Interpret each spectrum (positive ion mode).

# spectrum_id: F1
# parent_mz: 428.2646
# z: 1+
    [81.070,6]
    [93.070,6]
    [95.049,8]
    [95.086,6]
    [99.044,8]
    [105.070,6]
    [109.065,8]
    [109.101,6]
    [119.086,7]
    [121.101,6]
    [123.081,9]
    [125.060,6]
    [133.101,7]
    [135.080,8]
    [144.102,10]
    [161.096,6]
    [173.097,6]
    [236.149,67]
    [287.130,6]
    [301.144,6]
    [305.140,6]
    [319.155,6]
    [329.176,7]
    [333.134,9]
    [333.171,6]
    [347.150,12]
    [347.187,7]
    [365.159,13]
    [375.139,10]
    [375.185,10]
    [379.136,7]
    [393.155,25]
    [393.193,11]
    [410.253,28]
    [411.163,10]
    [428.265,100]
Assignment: Composition C22H38NO7+; not identified further. Estimated probability 0.90. Retention 6.2 min.
Fragment ions: m/z 81.070 C6H9+; m/z 93.070 C7H9+; m/z 95.049 C6H7O+; m/z 95.086 C7H11+; m/z 99.044 C5H7O2+; m/z 105.070 C8H9+; m/z 109.065 C7H9O+; m/z 109.101 C8H13+; m/z 119.086 C9H11+; m/z 123.081 C8H11O+; m/z 125.060 C7H9O2+; m/z 133.101 C10H13+; m/z 135.080 C9H11O+; m/z 144.102 C7H14NO2+; m/z 161.096 C11H13O+; m/z 173.097 C12H13O+; m/z 236.149 C10H22NO5+; m/z 329.176 C20H25O4+ (loss of C2H13NO3); m/z 410.253 C22H36NO6+ (loss of H2O); m/z 428.265 precursor

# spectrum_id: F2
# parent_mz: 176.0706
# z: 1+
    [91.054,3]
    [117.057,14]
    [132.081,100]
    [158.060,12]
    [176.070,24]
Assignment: Composition C10H10NO2+; not identified further. Class: Indoles and derivatives. Estimated probability 1.00. Retention 6.3 min.
Fragment ions: m/z 117.057 C8H7N+•; m/z 132.081 C9H10N+ (loss of CO2); m/z 158.060 C10H8NO+ (loss of H2O); m/z 176.070 precursor

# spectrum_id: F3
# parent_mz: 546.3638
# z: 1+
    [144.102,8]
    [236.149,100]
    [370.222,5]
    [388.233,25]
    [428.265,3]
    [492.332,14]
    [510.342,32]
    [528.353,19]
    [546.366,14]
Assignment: Ion C28H52NO9+, likely [M+H]+ of C28H51NO9; structure open. Estimated probability 0.99. Retention 6.3 min.
Fragment ions: m/z 144.102 C7H14NO2+; m/z 236.149 C10H22NO5+; m/z 370.222 C19H32NO6+; m/z 388.233 C19H34NO7+; m/z 492.332 C28H46NO6+ (loss of 3 H2O); m/z 510.342 C28H48NO7+ (loss of 2 H2O); m/z 528.353 C28H50NO8+ (loss of H2O); m/z 546.366 precursor

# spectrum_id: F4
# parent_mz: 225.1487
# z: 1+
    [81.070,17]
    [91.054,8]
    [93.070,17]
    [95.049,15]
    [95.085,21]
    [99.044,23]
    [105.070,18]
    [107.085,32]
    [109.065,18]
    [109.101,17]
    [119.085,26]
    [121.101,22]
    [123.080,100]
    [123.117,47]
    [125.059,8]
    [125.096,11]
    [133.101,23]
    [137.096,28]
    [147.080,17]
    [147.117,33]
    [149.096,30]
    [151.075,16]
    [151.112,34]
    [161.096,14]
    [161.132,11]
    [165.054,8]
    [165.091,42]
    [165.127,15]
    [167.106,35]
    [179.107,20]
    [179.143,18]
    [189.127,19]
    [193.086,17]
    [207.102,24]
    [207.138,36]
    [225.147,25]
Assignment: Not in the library, but it fragments like Walleminone (C=C1CC(O)C(O)C(C)C(=O)CC2C1CC2(C)C) offset by -28.0313 = -C2H4. Likely C13H20O3, observed as [M+H]+. Treat the relationship as a lead only. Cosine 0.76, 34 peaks. Retention 6.3 min.
Fragment ions: m/z 81.070 C6H9+; m/z 91.054 C7H7+; m/z 93.070 C7H9+; m/z 95.049 C6H7O+; m/z 95.085 C7H11+; m/z 99.044 C5H7O2+; m/z 105.070 C8H9+; m/z 107.085 C8H11+; m/z 109.065 C7H9O+; m/z 109.101 C8H13+; m/z 119.085 C9H11+; m/z 123.080 C8H11O+; m/z 123.117 C9H15+; m/z 125.059 C7H9O2+; m/z 125.096 C8H13O+; m/z 133.101 C10H13+ (loss of C3H8O3); m/z 137.096 C9H13O+ (loss of C4H8O2); m/z 147.117 C11H15+ (loss of C2H6O3); m/z 149.096 C10H13O+ (loss of C3H8O2); m/z 151.075 C9H11O2+ (loss of C4H10O); m/z 151.112 C10H15O+ (loss of C3H6O2); m/z 161.096 C11H13O+ (loss of C2H8O2); m/z 161.132 C12H17+ (loss of CH2O2 + H2O); m/z 165.091 C10H13O2+ (loss of C3H8O); m/z 167.106 C10H15O2+ (loss of C3H6O); m/z 179.107 C11H15O2+ (loss of C2H6O); m/z 179.143 C12H19O+ (loss of CH2O2); m/z 189.127 C13H17O+ (loss of 2 H2O); m/z 207.138 C13H19O2+ (loss of H2O); m/z 225.147 precursor

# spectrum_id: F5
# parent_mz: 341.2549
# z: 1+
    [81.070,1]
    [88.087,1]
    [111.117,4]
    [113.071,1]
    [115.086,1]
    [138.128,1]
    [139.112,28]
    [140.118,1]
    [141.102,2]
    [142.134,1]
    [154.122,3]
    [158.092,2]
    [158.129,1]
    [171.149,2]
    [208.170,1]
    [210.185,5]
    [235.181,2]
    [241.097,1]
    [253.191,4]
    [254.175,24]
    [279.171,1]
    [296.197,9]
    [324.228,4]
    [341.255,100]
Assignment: Ion C17H33N4O3+, likely [M+H]+ of C17H32N4O3; structure open. Estimated probability 0.83. Retention 6.3 min.
Fragment ions: m/z 81.070 C6H9+; m/z 111.117 C8H15+; m/z 115.086 C5H11N2O+; m/z 138.128 C9H16N+; m/z 139.112 C9H15O+; m/z 141.102 C7H13N2O+; m/z 142.134 C7H16N3+; m/z 154.122 C9H16NO+; m/z 158.092 C6H12N3O2+; m/z 158.129 C7H16N3O+; m/z 171.149 C9H19N2O+; m/z 210.185 C13H24NO+; m/z 235.181 C14H23N2O+; m/z 253.191 C14H25N2O2+ (loss of C3H8N2O); m/z 254.175 C14H24NO3+ (loss of C3H9N3); m/z 296.197 C15H26N3O3+ (loss of C2H7N); m/z 324.228 C17H30N3O3+ (loss of NH3); m/z 341.255 precursor

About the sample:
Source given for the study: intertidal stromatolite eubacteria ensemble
Mass spectrometer: Q Exactive
Setting: stromatolite barrage pool
Method: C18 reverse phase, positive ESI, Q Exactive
Material: pool water (dissolved organic matter)
Site: S2
Study: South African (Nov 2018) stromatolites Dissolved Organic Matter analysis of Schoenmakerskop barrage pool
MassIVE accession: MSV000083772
